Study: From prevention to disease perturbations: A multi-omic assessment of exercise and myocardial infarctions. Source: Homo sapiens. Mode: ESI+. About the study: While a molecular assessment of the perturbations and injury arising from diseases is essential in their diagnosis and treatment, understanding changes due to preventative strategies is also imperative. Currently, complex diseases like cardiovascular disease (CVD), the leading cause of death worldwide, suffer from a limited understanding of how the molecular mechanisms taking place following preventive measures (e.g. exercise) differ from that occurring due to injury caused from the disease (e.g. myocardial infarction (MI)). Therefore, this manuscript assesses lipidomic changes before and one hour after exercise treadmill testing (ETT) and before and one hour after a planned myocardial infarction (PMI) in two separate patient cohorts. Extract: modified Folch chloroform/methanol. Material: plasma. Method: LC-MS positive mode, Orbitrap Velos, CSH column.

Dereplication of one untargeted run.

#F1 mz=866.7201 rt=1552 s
93.0695:176[C7H9+] 95.0851:326[C7H11+] 107.0854:232[C8H11+] 109.1011:229[C8H13+] 121.1010:373[C9H13+] 135.1168:320[C10H15+] 311.2570:293[C19H35O3+] 547.4694:300[C35H63O4+] 569.4543:235[C37H61O4+] 571.4712:374[C37H63O4+] 573.4858:446[C37H65O4+] 595.4711:352[C39H63O4+] 850.6037:999 852.5820:287
Best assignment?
[M+NH4]+ of TG 52:7, C55H92O6 (rule-based lipid annotation).

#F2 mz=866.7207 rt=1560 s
91.0539:199[C7H7+] 93.0695:183[C7H9+] 95.0852:343[C7H11+] 109.1011:190[C8H13+] 121.1009:270[C9H13+] 123.1167:185[C9H15+] 131.0854:226[C10H11+] 135.1168:176[C10H15+] 201.1644:195[C15H21+] 317.2088:760 318.2119:291 337.2731:173[C21H37O3+] 547.4715:999[C35H63O4+] 850.6015:248
Annotation?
Lipid: TG 52:7 (C55H92O6, [M+NH4]+).

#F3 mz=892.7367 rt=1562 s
95.0852:277[C7H11+] 109.1009:164[C8H13+] 121.1010:292[C9H13+] 123.1163:147[C9H15+] 131.0859:157[C10H11+] 201.1644:162[C15H21+] 277.2166:184[C18H29O2+] 285.2216:176[C20H29O+] 311.2571:237[C19H35O3+] 317.2088:999 318.2112:373 573.4879:370[C37H65O4+] 574.4907:257 876.7153:706
Identity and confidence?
Lipid: TG 54:8 (C57H94O6, [M+NH4]+). Only the total of carbons and double bonds is known.

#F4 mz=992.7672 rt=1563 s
91.0539:983[C7H7+] 93.0696:558[C7H9+] 95.0852:623[C7H11+] 105.0697:639[C8H9+] 107.0854:406[C8H11+] 117.0697:601[C9H9+] 119.0854:743[C9H11+] 121.1011:450[C9H13+] 129.0699:371[C10H9+] 131.0855:770[C10H11+] 133.1012:656[C10H13+] 145.1011:506[C11H13+] 159.1167:389[C12H15+] 647.5028:999[C43H67O4+]
Which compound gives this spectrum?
triacylglycerol; TG 62:14; C65H98O6; [M+NH4]+.

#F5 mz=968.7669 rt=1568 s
91.0539:999[C7H7+] 93.0695:592[C7H9+] 95.0851:755[C7H11+] 105.0696:749[C8H9+] 117.0696:520[C9H9+] 119.0854:829[C9H11+] 121.1010:569[C9H13+] 131.0854:719[C10H11+] 133.1010:736[C10H13+] 145.1011:422[C11H13+] 203.1794:551[C15H23+] 337.2736:680[C21H37O3+] 624.5056:516 648.5071:549
Identity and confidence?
[M+NH4]+ of TG 60:12, C63H98O6 (rule-based lipid annotation). Sum composition; the individual chains are not resolved.

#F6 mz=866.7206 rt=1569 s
93.0696:88[C7H9+] 95.0851:294[C7H11+] 107.0850:115[C8H11+] 109.1009:211[C8H13+] 121.1009:204[C9H13+] 123.1164:88[C9H15+] 131.0853:139[C10H11+] 135.1166:166[C10H15+] 317.2087:120 521.4561:999[C33H61O4+] 547.4706:81[C35H63O4+] 593.4588:131 595.4713:114[C39H63O4+] 621.4879:99[C41H65O4+]
What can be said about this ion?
Level 3: TG 52:7 | C55H92O6 | [M+NH4]+. Sum composition; the individual chains are not resolved.

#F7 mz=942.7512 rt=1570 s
91.0540:999[C7H7+] 93.0697:598[C7H9+] 95.0850:625[C7H11+] 105.0690:864[C8H9+] 117.0692:560[C9H9+] 119.0856:824[C9H11+] 121.1008:551[C9H13+] 131.0853:844[C10H11+] 145.1008:523[C11H13+] 201.1627:566[C15H21+] 313.2748:682[C22H35N+•] 317.2068:889 597.4932:747 623.5055:964[C44H65NO+•]
Which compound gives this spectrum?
Ion formula C61H100NO6+; adduct and structure open. Estimated probability 0.98.

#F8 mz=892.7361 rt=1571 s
91.0539:123[C7H7+] 95.0850:212[C7H11+] 97.1007:116[C7H13+] 109.1006:122[C8H13+] 121.1009:243[C9H13+] 135.1167:221[C10H15+] 315.1943:206[C20H27O3+] 317.2083:999 318.2118:562 547.4715:709[C35H63O4+] 621.4855:157[C41H65O4+] 635.4553:124[C40H61NO5+•] 636.4650:147 647.4991:122
Identity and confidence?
Level 3: TG 54:8 | C57H94O6 | [M+NH4]+.

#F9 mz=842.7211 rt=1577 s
93.0693:321[C7H9+] 95.0851:679[C7H11+] 107.0854:247[C8H11+] 109.1010:470[C8H13+] 121.1009:532[C9H13+] 123.1169:288[C9H15+] 135.1166:481[C10H15+] 161.1323:307[C12H17+] 545.4562:640[C35H61O4+] 547.4711:999[C35H63O4+] 549.4871:908[C35H65O4+] 569.4562:405[C37H61O4+] 571.4724:476[C37H63O4+] 597.4884:543[C39H65O4+]
Which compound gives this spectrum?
triacylglycerol; TG 50:5; C53H92O6; [M+NH4]+. Only the total of carbons and double bonds is known.

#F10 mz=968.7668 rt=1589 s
91.0539:464[C7H7+] 93.0695:263[C7H9+] 95.0851:362[C7H11+] 105.0696:313[C8H9+] 109.1009:214[C8H13+] 117.0696:330[C9H9+] 119.0854:359[C9H11+] 129.0698:233[C10H9+] 131.0854:458[C10H11+] 133.1011:243[C10H13+] 145.1010:300[C11H13+] 159.1167:223[C12H15+] 623.5032:999[C41H67O4+] 624.5060:355
Identity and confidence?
Lipid: TG 60:12 (C63H98O6, [M+NH4]+). Only the total of carbons and double bonds is known.

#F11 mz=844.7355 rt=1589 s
95.0851:135[C7H11+] 97.1008:60[C7H13+] 109.1009:86[C8H13+] 121.1009:121[C9H13+] 123.1166:75[C9H15+] 135.1167:116[C10H15+] 137.1324:54[C10H17+] 149.1325:61[C11H17+] 219.2105:63[C16H27+] 237.2212:172[C16H29O+] 263.2368:92[C18H31O+] 545.4555:64[C35H61O4+] 547.4713:624[C35H63O4+] 573.4868:999[C37H65O4+]
What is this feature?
Level 3: TG 50:4 | C53H94O6 | [M+NH4]+.

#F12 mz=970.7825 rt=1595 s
91.0539:636[C7H7+] 93.0695:405[C7H9+] 95.0852:526[C7H11+] 105.0696:485[C8H9+] 107.0853:330[C8H11+] 117.0697:460[C9H9+] 119.0854:538[C9H11+] 121.1010:387[C9H13+] 131.0854:616[C10H11+] 133.1011:438[C10H13+] 145.1011:431[C11H13+] 339.2889:357[C21H39O3+] 623.5031:327[C41H67O4+] 625.5181:999[C41H69O4+]
Best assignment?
Level 3: TG 60:11 | C63H100O6 | [M+NH4]+. Sum composition; the individual chains are not resolved.

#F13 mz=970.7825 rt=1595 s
623.9445:158 624.9813:102 625.6502:999[C41H85O3+] 626.4393:330[C38H60NO6+] 627.4443:69 647.6187:77 649.6084:259 650.5299:96[C46H68NO+] 651.5444:48 671.5544:48 697.5603:131[C44H75NO5+•] 698.5355:51[C43H72NO6+] 953.8752:347 954.7699:176
Best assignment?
Ion formula C63H104NO6+; adduct and structure open. Class: Glycerolipids. Estimated probability 0.94.

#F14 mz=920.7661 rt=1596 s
93.0695:187[C7H9+] 95.0852:513[C7H11+] 109.1010:268[C8H13+] 121.1010:338[C9H13+] 131.0853:286[C10H11+] 133.1009:226[C10H13+] 135.1169:300[C10H15+] 201.1643:231[C15H21+] 317.2093:296 337.2723:257[C21H37O3+] 339.2883:292[C21H39O3+] 601.5180:999[C39H69O4+] 621.4875:194[C41H65O4+] 623.5070:238
What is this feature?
[M+NH4]+ of TG 56:8, C59H98O6 (rule-based lipid annotation). Sum composition; the individual chains are not resolved.

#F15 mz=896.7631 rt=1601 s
93.0697:123[C7H9+] 95.0853:329[C7H11+] 109.1011:215[C8H13+] 121.1012:197[C9H13+] 123.1169:142[C9H15+] 135.1169:160[C10H15+] 263.2372:190[C18H31O+] 549.4879:140[C35H65O4+] 550.4920:283 551.4948:135 597.4877:169[C39H65O4+] 599.5036:999[C39H67O4+] 600.5076:346 601.5185:221[C39H69O4+]
Which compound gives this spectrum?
Lipid: TG 54:6 (C57H98O6, [M+NH4]+).

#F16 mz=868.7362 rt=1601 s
293.2307:31 311.2441:56 523.4499:999[C36H59O2+] 549.4345:66 595.4618:132 623.4633:107 851.6973:270
Which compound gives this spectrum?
Likely formula C55H94O6 ([M+NH4]+, ion C55H98NO6+). Estimated probability 0.94.

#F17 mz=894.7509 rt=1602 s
91.0538:97[C7H7+] 93.0695:104[C7H9+] 95.0851:229[C7H11+] 109.1009:157[C8H13+] 119.0854:91[C9H11+] 121.1009:145[C9H13+] 123.1165:95[C9H15+] 131.0853:129[C10H11+] 135.1167:133[C10H15+] 237.2213:88[C16H29O+] 313.2737:102[C19H37O3+] 549.4868:999[C35H65O4+] 621.4874:198[C41H65O4+] 623.5042:180[C41H67O4+]
What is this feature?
Lipid: TG 54:7 (C57H96O6, [M+NH4]+). Only the total of carbons and double bonds is known.

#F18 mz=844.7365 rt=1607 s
95.0852:279[C7H11+] 109.1010:187[C8H13+] 121.1010:250[C9H13+] 135.1167:192[C10H15+] 163.1479:172[C12H19+] 243.2102:153[C18H27+] 311.2581:159[C19H35O3+] 313.2731:173[C19H37O3+] 545.4557:194[C35H61O4+] 547.4716:190[C35H63O4+] 549.4870:999[C35H65O4+] 571.4719:474[C37H63O4+] 573.4870:406[C37H65O4+] 575.5029:159[C37H67O4+]
Best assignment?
Level 3: TG 50:4 | C53H94O6 | [M+NH4]+.

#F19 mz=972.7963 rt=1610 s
91.0539:999[C7H7+] 93.0695:646[C7H9+] 95.0852:849[C7H11+] 105.0697:739[C8H9+] 107.0853:537[C8H11+] 109.1010:537[C8H13+] 117.0697:646[C9H9+] 119.0854:781[C9H11+] 121.1010:746[C9H13+] 131.0855:907[C10H11+] 133.1011:706[C10H13+] 145.1011:650[C11H13+] 339.2892:545[C21H39O3+] 625.5179:729[C41H69O4+]
What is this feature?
Level 3: TG 60:10 | C63H102O6 | [M+NH4]+.

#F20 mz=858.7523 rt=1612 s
95.0851:222[C7H11+] 109.1010:141[C8H13+] 121.1012:118[C9H13+] 123.1166:106[C9H15+] 135.1166:109[C10H15+] 149.1326:78[C11H17+] 225.2214:74[C15H29O+] 263.2372:157[C18H31O+] 559.4718:115[C36H63O4+] 561.4873:999[C36H65O4+] 563.5025:105[C36H67O4+] 573.4868:147[C37H65O4+] 587.5030:146[C38H67O4+] 599.5032:435[C39H67O4+]
What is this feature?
[M+NH4]+ of TG 51:4, C54H96O6 (rule-based lipid annotation). Only the total of carbons and double bonds is known.

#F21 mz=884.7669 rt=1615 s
537.4698:24 538.4915:42 539.5834:26 575.5114:25 585.5359:163 587.5339:389 589.4909:168 597.5005:37 599.5051:417[C39H67O4+] 601.5056:65 613.5132:24 849.7158:94 867.1466:66 867.7657:999[C56H101NO5+•]
Annotation?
Ion formula C56H102NO6+; adduct and structure open. Class: Glycerolipids. Estimated probability 1.00.

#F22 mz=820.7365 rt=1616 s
95.0851:199[C7H11+] 97.1008:95[C7H13+] 109.1008:120[C8H13+] 121.1008:128[C9H13+] 123.1167:85[C9H15+] 135.1168:129[C10H15+] 149.1320:64[C11H17+] 237.2204:152[C16H29O+] 265.2516:106[C18H33O+] 521.4556:865[C33H61O4+] 547.4707:345[C35H63O4+] 549.4866:999[C35H65O4+] 575.5018:506[C37H67O4+] 603.5351:114[C39H71O4+]
What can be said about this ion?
Level 3: TG 48:2 | C51H94O6 | [M+NH4]+.

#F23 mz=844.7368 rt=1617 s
95.0852:459[C7H11+] 109.1010:298[C8H13+] 121.1010:225[C9H13+] 123.1168:220[C9H15+] 133.1011:188[C10H13+] 203.1796:216[C15H23+] 239.2368:218[C16H31O+] 285.2423:270[C17H33O3+] 313.2737:433[C19H37O3+] 523.4718:950[C33H63O4+] 545.4562:337[C35H61O4+] 551.5032:283[C35H67O4+] 571.4721:737[C37H63O4+] 577.5183:999[C37H69O4+]
What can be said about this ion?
Level 3: TG 50:4 | C53H94O6 | [M+NH4]+. Sum composition; the individual chains are not resolved.

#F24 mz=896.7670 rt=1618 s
269.2642:26 287.2521:50 313.3013:32 549.5001:59[C39H65O+] 573.6346:29 575.5263:999[C37H69NO3+•] 577.4988:153[C40H65O2+] 597.4965:68 599.5085:127 601.5372:23 623.5256:244[C38H71O6+] 625.5399:68[C38H73O6+] 861.7425:61 879.7469:731
Annotation?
Ion formula C57H102NO6+; adduct and structure open. Class: Glycerolipids. Estimated probability 0.98.

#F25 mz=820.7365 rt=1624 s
95.0852:265[C7H11+] 109.1010:201[C8H13+] 121.1011:98[C9H13+] 123.1169:153[C9H15+] 135.1165:105[C10H15+] 211.2046:121[C14H27O+] 239.2369:112[C16H31O+] 263.2367:105[C18H31O+] 521.4564:388[C33H61O4+] 523.4713:867[C33H63O4+] 547.4714:999[C35H63O4+] 549.4872:392[C35H65O4+] 575.5035:770[C37H67O4+] 577.5189:141[C37H69O4+]
Best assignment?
[M+NH4]+ of TG 48:2, C51H94O6 (rule-based lipid annotation).

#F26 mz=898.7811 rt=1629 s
93.0694:62[C7H9+] 95.0851:216[C7H11+] 107.0852:68[C8H11+] 109.1009:158[C8H13+] 121.1009:129[C9H13+] 123.1167:103[C9H15+] 135.1167:129[C10H15+] 149.1323:82[C11H17+] 263.2365:148[C18H31O+] 265.2523:141[C18H33O+] 339.2886:55[C21H39O3+] 599.5026:730[C39H67O4+] 601.5182:999[C39H69O4+] 603.5328:145[C39H71O4+]
What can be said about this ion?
triacylglycerol; TG 54:5; C57H100O6; [M+NH4]+. Only the total of carbons and double bonds is known.

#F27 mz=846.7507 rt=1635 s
95.0851:235[C7H11+] 109.1008:148[C8H13+] 121.1012:185[C9H13+] 123.1163:107[C9H15+] 163.1489:91[C12H19+] 239.2358:149[C16H31O+] 313.2722:245[C19H37O3+] 364.4279:86 549.4904:254 551.5034:675[C35H67O4+] 573.4869:999[C37H65O4+] 575.5057:184 577.5348:103 770.0469:87
Annotation?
[M+NH4]+ of TG 50:3, C53H96O6 (rule-based lipid annotation).

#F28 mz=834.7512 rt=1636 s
95.0852:328[C7H11+] 97.1010:184[C7H13+] 109.1008:212[C8H13+] 121.1007:174[C9H13+] 123.1166:197[C9H15+] 135.1169:232[C10H15+] 265.2524:144[C18H33O+] 535.4717:999[C34H63O4+] 537.4874:590[C34H65O4+] 549.4868:424[C35H65O4+] 561.4879:904[C36H65O4+] 563.5031:736[C36H67O4+] 575.5042:834[C37H67O4+] 589.5209:235
Identity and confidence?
triacylglycerol; TG 49:2; C52H96O6; [M+NH4]+. Only the total of carbons and double bonds is known.

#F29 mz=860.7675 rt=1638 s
95.0851:302[C7H11+] 97.1007:100[C7H13+] 109.1009:214[C8H13+] 121.1010:144[C9H13+] 123.1167:105[C9H15+] 135.1167:103[C10H15+] 263.2371:129[C18H31O+] 265.2520:129[C18H33O+] 561.4872:732[C36H65O4+] 563.5026:999[C36H67O4+] 575.5024:474[C37H67O4+] 587.5031:359[C38H67O4+] 589.5185:198[C38H69O4+] 601.5184:547[C39H69O4+]
What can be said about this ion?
Level 3: TG 51:3 | C54H98O6 | [M+NH4]+. Only the total of carbons and double bonds is known.

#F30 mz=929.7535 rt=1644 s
353.2451:25[C22H34NaO2+] 577.5187:78[C37H69O4+] 578.5223:23 599.5006:74 603.5340:32 625.5180:113 626.5226:40 647.5007:184 648.5044:60 651.5345:63[C43H71O4+] 652.5377:23 673.5160:121[C43H70NaO4+] 674.5201:44 929.7568:999[C59H102NaO6+ precursor]
What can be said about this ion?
Best ion formula, uncertain: C59H102NaO6+.

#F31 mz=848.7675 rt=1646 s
95.0852:180[C7H11+] 97.1006:67[C7H13+] 107.0852:47[C8H11+] 109.1010:107[C8H13+] 121.1013:102[C9H13+] 123.1162:56[C9H15+] 135.1166:63[C10H15+] 237.2213:90[C16H29O+] 247.2407:52 265.2521:157[C18H33O+] 549.4868:999[C35H65O4+] 575.5027:661[C37H67O4+] 577.5168:564[C37H69O4+] 603.5357:184[C39H71O4+]
Best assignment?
Level 3: TG 50:2 | C53H98O6 | [M+NH4]+. Sum composition; the individual chains are not resolved.

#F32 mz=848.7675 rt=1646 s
549.4832:999 550.4744:27 575.5941:668 576.4918:47 577.5646:591 592.6425:51 603.5361:278[C39H71O4+] 831.7021:198
Identity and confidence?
triacylglycerol; TG 50:2; C53H98O6; [M+NH4]+. Sum composition; the individual chains are not resolved.

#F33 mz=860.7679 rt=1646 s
95.0852:388[C7H11+] 109.1011:294[C8H13+] 121.1011:253[C9H13+] 123.1168:197[C9H15+] 135.1169:261[C10H15+] 339.2892:240[C21H39O3+] 561.4881:791[C36H65O4+] 563.5035:999[C36H67O4+] 575.5034:641[C37H67O4+] 577.5188:260[C37H69O4+] 587.5032:699[C38H67O4+] 589.5198:223[C38H69O4+] 601.5192:443[C39H69O4+] 603.5342:357[C39H71O4+]
Identity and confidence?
Level 3: TG 51:3 | C54H98O6 | [M+NH4]+.
